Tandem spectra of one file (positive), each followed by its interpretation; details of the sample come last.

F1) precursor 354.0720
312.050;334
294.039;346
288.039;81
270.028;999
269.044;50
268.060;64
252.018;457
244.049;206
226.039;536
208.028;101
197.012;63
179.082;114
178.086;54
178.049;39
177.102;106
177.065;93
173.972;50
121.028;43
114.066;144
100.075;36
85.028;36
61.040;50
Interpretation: Unassigned. Retention 43 s.

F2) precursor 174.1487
174.149;510 C9H20NO2+ precursor
156.102;188
131.118;153
129.147;37
128.143;999 C8H18N+ loss of CH2O2
128.071;35
118.086;43 C5H12NO2+ loss of C4H8
116.071;75 C5H10NO2+ loss of C4H10
115.095;40
114.091;310 C6H12NO+ loss of C3H8O
114.055;68
112.076;77 C6H10NO+ loss of C3H10O
100.076;54 C5H10NO+ loss of C4H10O
98.060;184
89.964;42
87.044;43 C4H7O2+ loss of C5H13N
86.096;63 C5H12N+ loss of C4H8O2
86.060;73 C4H8NO+ loss of C5H12O
84.081;50 C5H10N+ loss of C4H10O2
72.081;297 C4H10N+ loss of C5H10O2
70.065;79 C4H8N+ loss of C5H12O2
57.070;74 C4H9+ loss of C5H11NO2
Interpretation: Ion C9H20NO2+, likely [M+H]+ of C9H19NO2; structure open. Class: Carboxylic acids and derivatives. Retention 27 s.

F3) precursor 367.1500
367.150;236 C17H23N2O7+ precursor
350.123;114 C17H20NO7+ loss of NH3
332.112;218 C17H18NO6+ loss of H2O + NH3
314.101;94 C17H16NO5+ loss of 2 H2O + NH3
276.122;96 C15H18NO4+ loss of C2H5NO3
258.112;194 C15H16NO3+ loss of C2H7NO4
254.081;166 C15H12NO3+ loss of C2H11NO4
247.107;435 C13H15N2O3+ loss of C4H8O4
230.081;999 C13H12NO3+ loss of C4H11NO4
229.097;644 C13H13N2O2+ loss of C4H10O5
212.071;133
205.097;127 C11H13N2O2+ loss of C6H10O5
202.086;416 C12H12NO2+ loss of C5H11NO5
188.071;440 C11H10NO2+ loss of C6H13NO5
184.076;320 C12H10NO+ loss of C5H13NO6
182.060;141 C12H8NO+ loss of C5H15NO6
170.060;300 C11H8NO+ loss of C6H15NO6
168.081;170 C12H10N+ loss of C5H13NO7
160.076;133 C10H10NO+
156.081;480 C11H10N+
144.081;577 C10H10N+
130.065;177 C9H8N+
Interpretation: Level 4: C17H22N2O7 | [M+H]+. Retention 25 s.

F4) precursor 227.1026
227.103;235 C10H15N2O4+ precursor
209.126;22
209.092;168 C10H13N2O3+ loss of H2O
181.133;65
181.097;205 C9H13N2O2+ loss of CH2O2
180.113;28
169.134;73
168.065;22
167.082;25
163.086;22
137.107;25
117.074;21
116.071;999 C5H10NO2+ loss of C5H5NO2
114.066;127
100.076;70
84.081;52 C5H10N+ loss of C5H5NO4
84.044;589 C4H6NO+ loss of C6H9NO3
70.065;464 C4H8N+ pyrrolinium (proline/pyrrolidine immonium)
Interpretation: PyroGlu-Pro, C10H14N2O4, [M+H]+, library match (level 2). SMILES O=C1CCC(C(=O)N2CCCC2C(=O)O)N1 Regioisomers cannot be ruled out by MS2. (Organic acids and derivatives > Carboxylic acids and derivatives). Retention 31 s.

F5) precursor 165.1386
165.139;999 C10H17N2+ precursor
149.107;41 C9H13N2+ loss of CH4
149.071;174
148.112;87 C10H14N+ loss of NH3
148.040;21
137.107;23
137.096;30
137.071;128
134.096;34 C9H12N+ loss of CH5N
131.049;22
123.044;27
122.060;23
122.027;22
121.076;73 C7H9N2+ loss of C3H8
120.081;813 C8H10N+ loss of C2H7N
119.086;34 C9H11+ loss of CH6N2
119.060;105
103.054;24
100.076;26
96.044;59
84.081;25
69.034;22
Interpretation: Ion formula C10H17N2+; adduct and structure open. Retention 40 s.

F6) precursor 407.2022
407.202;82 C17H31N2O9+ precursor
389.192;217 C17H29N2O8+ loss of H2O
372.184;73
371.181;866 C17H27N2O7+ loss of 2 H2O
353.171;77 C17H25N2O6+ loss of 3 H2O
324.163;83
323.160;999 C16H23N2O5+ loss of CH8O4
258.097;61 C11H16NO6+ loss of C6H15NO3
245.149;182 C11H21N2O4+ loss of C6H10O5
230.139;908 C11H20NO4+ loss of C6H11NO5
212.128;160 C11H18NO3+ loss of C6H13NO6
210.112;64 C11H16NO3+ loss of C6H15NO6
194.117;91 C11H16NO2+
186.076;77 C8H12NO4+
164.107;310 C10H14NO+
147.076;87 C5H11N2O3+
132.065;382 C5H10NO3+
130.050;62 C5H8NO3+
128.107;60 C7H14NO+
120.081;229 C8H10N+
86.096;166 C5H12N+
81.034;51 C5H5O+
Interpretation: Ion C17H31N2O9+, likely [M+H]+ of C17H30N2O9; structure open. Class: Carboxylic acids and derivatives. Retention 24 s.

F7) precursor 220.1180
220.118;239 C9H18NO5+ precursor
202.107;295 C9H16NO4+ loss of H2O
184.097;212 C9H14NO3+ loss of 2 H2O
175.087;90
174.113;27 C8H16NO3+ loss of CH2O2
166.086;29 C9H12NO2+ loss of 3 H2O
158.060;32
149.996;25
144.102;107
142.086;70 C7H12NO2+ loss of C2H6O3
132.969;30
124.076;128 C7H10NO+ loss of C2H8O4
116.034;148 C4H6NO3+ loss of C5H12O2
103.075;82 C5H11O2+ loss of C4H7NO3
98.024;83 C4H4NO2+ loss of C5H14O3
95.049;41 C6H7O+ loss of C3H11NO4
90.055;999 C3H8NO2+ loss of C6H10O3
85.065;80 C5H9O+ loss of C4H9NO4
72.045;82 C3H6NO+ loss of C6H12O4
69.070;37 C5H9+ loss of C4H9NO5
59.050;24 C3H7O+ loss of C6H11NO4
57.070;24 C4H9+ loss of C5H9NO5
Interpretation: Neutral formula C9H17NO5 ([M+H]+); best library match pantothenic acid, SMILES CC(C)(CO)C(O)C(=O)NCCC(=O)O. (Organooxygen compounds). Retention 30 s.

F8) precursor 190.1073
172.097;198 C8H14NO3+ loss of H2O
165.036;52
161.052;48
149.023;52
148.026;81
147.025;206
146.060;399
130.086;89 C6H12NO2+ loss of C2H4O2
130.050;120 C5H8NO3+ loss of C3H8O
126.091;65 C7H12NO+ loss of CH2O2 + H2O
125.060;61 C7H9O2+ loss of CH7NO2
119.030;62
108.044;48 C6H6NO+ loss of C2H10O3
97.065;659 C6H9O+ loss of C2H7NO3
84.081;113 C5H10N+ loss of C3H6O4
84.044;50 C4H6NO+ loss of C4H10O3
76.040;999 C2H6NO2+ loss of C6H10O2
76.022;702
73.065;56 C4H9O+ loss of C4H7NO3
69.070;819 C5H9+ loss of C3H7NO4
61.040;133
55.018;233 C3H3O+ loss of C5H13NO3
Interpretation: Ion formula C8H16NO4+; adduct and structure open. Class: Carboxylic acids and derivatives. Retention 41 s.

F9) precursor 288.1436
288.144;725 C13H22NO6+ precursor
229.071;244 C10H13O6+ loss of C3H9N
212.092;21
211.061;20
145.050;36
144.102;72 C7H14NO2+ loss of C6H8O4
127.039;527 C6H7O3+ loss of C7H15NO3
116.071;37
114.066;26
109.028;283 C6H5O2+ loss of C7H17NO4
103.039;30
99.044;28
86.032;29
85.028;999 C4H5O2+
84.081;23
81.034;29
76.076;65 C3H10NO+
70.065;23
60.081;179 C3H10N+
Interpretation: Ion formula C13H22NO6+; adduct and structure open. Class: Fatty Acyls. Retention 26 s.

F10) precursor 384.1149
384.115;147 C14H18N5O8+ precursor
253.075;60
252.073;999 C9H10N5O4+ loss of C5H8O4
234.062;88 C9H8N5O3+ loss of C5H10O5
206.067;60 C8H8N5O2+ loss of C6H10O6
192.051;54 C7H6N5O2+ loss of C7H12O6
188.057;41 C8H6N5O+ loss of C6H12O7
162.077;105 C7H8N5+
136.062;107 C5H6N5+ protonated adenine
Interpretation: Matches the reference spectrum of S-N6-succinyladenosine. Formula C14H17N5O8, ion [M+H]+, structure O=C(O)CC(Nc1ncnc2c1ncn2C1OC(CO)C(O)C1O)C(=O)O. Class: Purine nucleosides. Retention 32 s.

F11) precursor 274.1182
274.118;203 C14H16N3O3+ precursor
256.107;34 C14H14N3O2+ loss of H2O
233.059;39
228.113;216 C13H14N3O+ loss of CH2O2
227.140;38
215.092;70
187.054;53
185.128;62
167.118;32
156.077;492 C6H10N3O2+ loss of C8H6O
131.070;29
130.050;28
113.060;296
111.075;26
110.071;999 C5H8N3+ loss of C9H8O3
95.060;39 C5H7N2+ loss of C9H9NO3
91.054;90 C7H7+ loss of C7H9N3O3
85.028;235
84.081;51
72.081;41
71.049;51
60.081;47
Interpretation: [M+H]+ of C14H15N3O3; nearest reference N(C(=O)Cc1ccccc1)C(Cc1cnc[nH]1)C(=O)O, or a close isomer. Retention 39 s.

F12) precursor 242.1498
242.152;346 C11H20N3O3+ precursor
224.089;99
223.109;77
197.129;65 C10H17N2O2+ loss of CH3NO
196.145;999 C10H18N3O+ loss of CH2O2
196.097;58 C10H14NO3+ loss of CH6N2
179.118;88 C10H15N2O+ loss of CH5NO2
179.081;75 C9H11N2O2+ loss of C2H9NO
167.034;130
165.103;62 C9H13N2O+ loss of C2H7NO2
138.091;95 C8H12NO+ loss of C3H8N2O2
136.076;106 C8H10NO+ loss of C3H10N2O2
134.096;66 C9H12N+ loss of C2H8N2O3
125.023;109 C6H5O3+ loss of C5H15N3
124.040;65 C6H6NO2+ loss of C5H14N2O
123.044;79 C7H7O2+ loss of C4H13N3O
113.060;56 C6H9O2+ loss of C5H11N3O
109.076;57 C6H9N2+ loss of C5H11NO3
98.060;67 C5H8NO+ loss of C6H12N2O2
84.081;997 C5H10N+ loss of C6H10N2O3
70.065;64 C4H8N+ loss of C7H12N2O3
61.040;506
Interpretation: Ion C11H20N3O3+, likely [M+H]+ of C11H19N3O3; structure open. Class: Carboxylic acids and derivatives. Retention 44 s.
Possible structures for C11H19N3O3 [M+H]+ (probability): N6-[(2R)-3,4-Dihydro-2H-pyrrol-2-ylcarbonyl]-lysine, NC(CCCCNC(=O)C1CCC=N1)C(=O)O 33%; 2-amino-6-[[(2S)-2-aminopent-4-ynoyl]amino]hexanoic acid, C#CCC(N)C(=O)NCCCCC(N)C(=O)O 5%; something else 62%

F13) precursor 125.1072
125.107;999 C7H13N2+ precursor
110.084;51
109.076;31 C6H9N2+ loss of CH4
108.044;101
108.011;15
98.060;41
97.076;268 C5H9N2+ loss of C2H4
96.068;145
96.044;31
95.060;20 C5H7N2+ loss of C2H6
84.081;35 C5H10N+ loss of C2H3N
84.044;32
83.060;106 C4H7N2+ loss of C3H6
82.065;88 C5H8N+ loss of C2H5N
81.034;19
80.050;41 C5H6N+ loss of C2H7N
79.054;10
70.065;68 C4H8N+ loss of C3H5N
69.034;15
68.050;9
56.050;23 C3H6N+ loss of C4H7N
55.055;9
Interpretation: Ion formula C7H13N2+; adduct and structure open. Retention 26 s.

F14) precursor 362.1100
231.061;44
203.067;31
186.091;60 C12H12NO+ loss of C2H8O9
185.056;67
170.053;40
169.050;999 C8H9O4+ loss of C6H11NO6
158.045;40
151.075;97 C9H11O2+
151.039;124 C8H7O3+
141.018;36
132.102;65
132.077;27
130.050;34
125.060;275 C7H9O2+
114.066;32
111.044;150 C6H7O2+
93.034;34
88.039;57
86.096;110
85.029;58 C4H5O2+
Interpretation: Ion C14H20NO10+, likely [M+NH4]+ of C14H16O10; structure open. Retention 43 s.

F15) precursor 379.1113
379.111;313 C15H20N2NaO8+ precursor
343.090;34
260.072;60
259.069;999 C11H12N2NaO4+ loss of C4H8O4
217.058;60 C9H10N2NaO3+ loss of C6H10O5
204.075;82
203.129;115
203.115;46 C10H16N2NaO+ loss of C5H4O7
203.080;31
195.113;225 C10H15N2O2+ loss of C5H5NaO6
194.118;24
184.037;28
183.076;33
170.092;24
148.112;24
143.031;125 C4H8NaO4+
140.071;34
120.044;62 C7H6NO+
114.066;54
85.028;28
61.040;33
Interpretation: Ion C15H20N2NaO8+, likely [M+Na]+ of C15H20N2O8; structure open. Retention 37 s.

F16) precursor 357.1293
273.087;26
237.087;24
198.055;76 C12H8NO2+ loss of C3H13NO6
195.076;298 C9H11N2O3+ loss of C6H10O5
181.097;29
181.061;25
180.088;25
165.066;26
162.055;65 C9H8NO2+ loss of C6H13NO6
134.060;62 C8H8NO+
121.048;32
120.044;999 C7H6NO+
85.028;129 C4H5O2+
Interpretation: Ion C15H21N2O8+, likely [M+H]+ of C15H20N2O8; structure open. Class: Carboxylic acids and derivatives. Retention 35 s.
Possible structures for C15H20N2O8 [M+H]+ (probability): O=C(O)CNC(=O)c1ccccc1NC1OC(CO)C(O)C(O)C1O (in silico) 13%; O=C(O)CNC(=O)c1ccc(NC2OC(CO)C(O)C(O)C2O)cc1 (in silico) 3%; something else 84%

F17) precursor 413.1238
242.048;20
224.038;22
218.048;37
200.037;47 C8H10NO3S+
164.038;20
162.022;71 C5H8NO3S+
137.066;21
136.062;999 C5H6N5+
132.077;45 C4H10N3O2+
130.050;106 C5H8NO3+
122.027;31
97.028;255 C5H5O2+
84.044;21
Interpretation: Ion C15H21N6O6S+, likely [M+H]+ of C15H20N6O6S; structure open. Class: 5'-deoxyribonucleosides. Retention 27 s.
Possible structures for C15H20N6O6S [M+H]+ (probability): CC(=O)NC(CSCC1OC(n2cnc3c(N)ncnc32)C(O)C1O)C(=O)O (in silico) 22%; something else 78%

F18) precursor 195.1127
195.113;999 C10H15N2O2+ precursor
177.102;128 C10H13N2O+ loss of H2O
177.066;30
149.107;23
135.092;31
134.060;20
121.028;967 C7H5O2+ loss of C3H10N2
120.044;78 C7H6NO+ loss of C3H9NO
109.076;93 C6H9N2+ loss of C4H6O2
87.044;41 C4H7O2+ loss of C6H8N2
Interpretation: Ion formula C10H15N2O2+; adduct and structure open. Retention 34 s.

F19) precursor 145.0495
145.050;159 C6H9O4+ precursor
135.008;52
128.071;47
127.039;233 C6H7O3+ loss of H2O
126.091;115
126.055;45
104.071;40
102.970;49
100.076;113
99.044;999 C5H7O2+ loss of CH2O2
98.096;310
98.060;235
86.060;327
85.028;227 C4H5O2+ loss of C2H4O2
84.960;162
84.081;42
84.044;56
81.034;126 C5H5O+ loss of CH2O2 + H2O
71.049;254 C4H7O+ loss of C2H2O3
69.034;85 C4H5O+ loss of C2H4O3
57.034;55 C3H5O+ loss of C3H4O3
55.055;62 C4H7+ loss of C2H2O4
Interpretation: Ion formula C6H9O4+; adduct and structure open. Retention 45 s.

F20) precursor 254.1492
237.123;355 C12H17N2O3+ loss of NH3
237.088;86
211.144;87 C11H19N2O2+ loss of HNCO
209.128;165 C11H17N2O2+ loss of CH3NO
192.102;300 C11H14NO2+ loss of CH6N2O
191.118;135 C11H15N2O+ loss of CH5NO2
191.081;69
148.112;999 C10H14N+ loss of C2H6N2O3
147.076;52 C5H11N2O3+ loss of C7H9N
136.076;64
130.086;274 C6H12NO2+ loss of C6H8N2O
130.050;875 C5H8NO3+ loss of C7H12N2
129.066;71 C5H9N2O2+ loss of C7H11NO
126.055;143 C6H8NO2+ loss of C6H12N2O
120.081;228 C8H10N+ loss of C4H10N2O3
109.028;464 C6H5O2+ loss of C6H15N3O
108.044;658 C6H6NO+ loss of C6H14N2O2
84.081;606 C5H10N+ loss of C7H10N2O3
84.044;355 C4H6NO+ loss of C8H14N2O2
81.034;110 C5H5O+ loss of C7H15N3O2
80.050;95 C5H6N+ loss of C7H14N2O3
76.076;221
Interpretation: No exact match. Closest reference: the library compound, CCC=CC=CC(=O)NC(CCC(N)=O)C(=O)O ([M+H]+ 255.1339), shifted by -0.9840 (+HN -O). So [M+H]+ of C12H19N3O3. The scaffold is a hypothesis. Retention 34 s.

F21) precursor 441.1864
423.176;220 C20H27N2O8+ loss of H2O
406.169;108
405.166;999 C20H25N2O7+ loss of 2 H2O
387.156;67 C20H23N2O6+ loss of 3 H2O
358.147;102
357.145;960 C19H21N2O5+ loss of CH8O4
279.133;298 C14H19N2O4+ loss of C6H10O5
264.123;640 C14H18NO4+ loss of C6H11NO5
246.112;138 C14H16NO3+ loss of C6H13NO6
244.097;117 C14H14NO3+ loss of C6H15NO6
228.102;112 C14H14NO2+
210.092;57 C14H12NO+
198.091;319 C13H12NO+
171.080;131 C12H11O+
162.091;67 C10H12NO+
144.081;57 C10H10N+
144.066;55 C6H10NO3+
132.065;661 C5H10NO3+
130.050;69 C5H8NO3+
120.081;456 C8H10N+
91.054;90 C7H7+
86.060;83 C4H8NO+
Interpretation: Ion C20H29N2O9+, likely [M+H]+ of C20H28N2O9; structure open. Class: Carboxylic acids and derivatives. Retention 31 s.
Possible structures for C20H28N2O9 [M+H]+ (probability): O=C(CNC(Cc1ccccc1)C(=O)N1CC(O)CC1C(=O)O)C(O)C(O)C(O)CO (in silico) 19%; something else 81%

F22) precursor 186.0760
186.076;278 C8H12NO4+ precursor
169.060;131
168.102;187
168.066;184 C8H10NO3+ loss of H2O
167.054;115
144.066;278 C6H10NO3+ loss of C2H2O
143.118;127
141.066;122
140.107;159
140.071;576 C7H10NO2+ loss of CH2O2
139.123;167
128.071;113 C6H10NO2+ loss of C2H2O2
126.091;999
126.055;438 C6H8NO2+ loss of C2H4O2
125.107;225
125.071;172
112.076;165 C6H10NO+ loss of C2H2O3
98.060;262 C5H8NO+ loss of C3H4O3
84.960;127
84.081;155 C5H10N+ loss of C3H2O4
84.044;113 C4H6NO+ loss of C4H6O3
70.065;141 C4H8N+ loss of C4H4O4
Interpretation: Ion formula C8H12NO4+; adduct and structure open. Retention 28 s.

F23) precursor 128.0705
128.071;362 C6H10NO2+ precursor
111.044;27
110.096;60
110.060;87 C6H8NO+ loss of H2O
109.028;25
100.076;107 C5H10NO+ loss of CO
93.070;69
87.063;23
86.060;999 C4H8NO+ loss of C2H2O
84.081;99 C5H10N+ loss of CO2
84.044;36
83.060;309
82.065;223 C5H8N+ loss of CH2O2
81.034;36
72.081;81 C4H10N+ loss of C2O2
72.045;34
70.065;23
69.034;54 C4H5O+ loss of C2H5NO
58.066;20
57.070;24
55.055;27
Interpretation: Ion formula C6H10NO2+; adduct and structure open. Retention 25 s.

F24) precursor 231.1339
186.132;70
185.128;375 C9H17N2O2+ loss of CH2O2
147.076;405 C5H11N2O3+ loss of C5H8O
143.118;68 C7H15N2O+ loss of C3H4O3
131.053;25
130.050;999 C5H8NO3+ loss of C5H11NO
129.066;352 C5H9N2O2+ loss of C5H10O2
127.095;43
126.091;323 C7H12NO+ loss of C3H7NO3
125.107;162 C7H13N2+ loss of C3H6O4
107.049;58 C7H7O+ loss of C3H12N2O3
102.091;102 C5H12NO+ loss of C5H7NO3
101.071;73 C4H9N2O+ loss of C6H10O3
86.096;93 C5H12N+ loss of C5H7NO4
85.065;90 C5H9O+ loss of C5H10N2O3
85.028;135 C4H5O2+ loss of C6H14N2O2
84.081;26
84.044;230 C4H6NO+ loss of C6H13NO3
83.060;124 C4H7N2+ loss of C6H12O4
72.081;56 C4H10N+ loss of C6H9NO4
70.065;27
57.070;105 C4H9+ loss of C6H10N2O4
Interpretation: Ion C10H19N2O4+, likely [M+H]+ of C10H18N2O4; structure open. Class: Carboxylic acids and derivatives. Retention 44 s.
Possible structures for C10H18N2O4 [M+H]+ (probability): valerylglutamine, CCCCC(=O)NC(CCC(N)=O)C(=O)O 21%; isovalerylglutamine, CC(C)CC(=O)NC(CCC(N)=O)C(=O)O 6%; something else 73%

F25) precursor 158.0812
158.081;229 C7H12NO3+ precursor
140.143;36
140.070;338 C7H10NO2+ loss of H2O
135.008;45
116.997;27
116.071;311 C5H10NO2+ loss of C2H2O
114.066;146
113.079;27
113.060;27
113.029;107
112.112;43
112.076;867 C6H10NO+ loss of CH2O2
112.021;98
111.075;30
111.055;40
98.060;502 C5H8NO+ loss of C2H4O2
83.049;75 C5H7O+ loss of C2H5NO2
71.069;28
71.049;29
70.065;999 C4H8N+ loss of C3H4O3
68.050;32
55.055;36
Interpretation: Ion formula C7H12NO3+; adduct and structure open. Retention 33 s.

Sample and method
Organism or sample type: Homo sapiens
Instrument: Q Exactive
Preparation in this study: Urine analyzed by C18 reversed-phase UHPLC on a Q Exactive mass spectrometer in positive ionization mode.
Clinical group: type 1 diabetes
Method: C18 RP-UHPLC positive mode, Q Exactive
Material: urine
Data set: SEED Grants - - Urine
Accession: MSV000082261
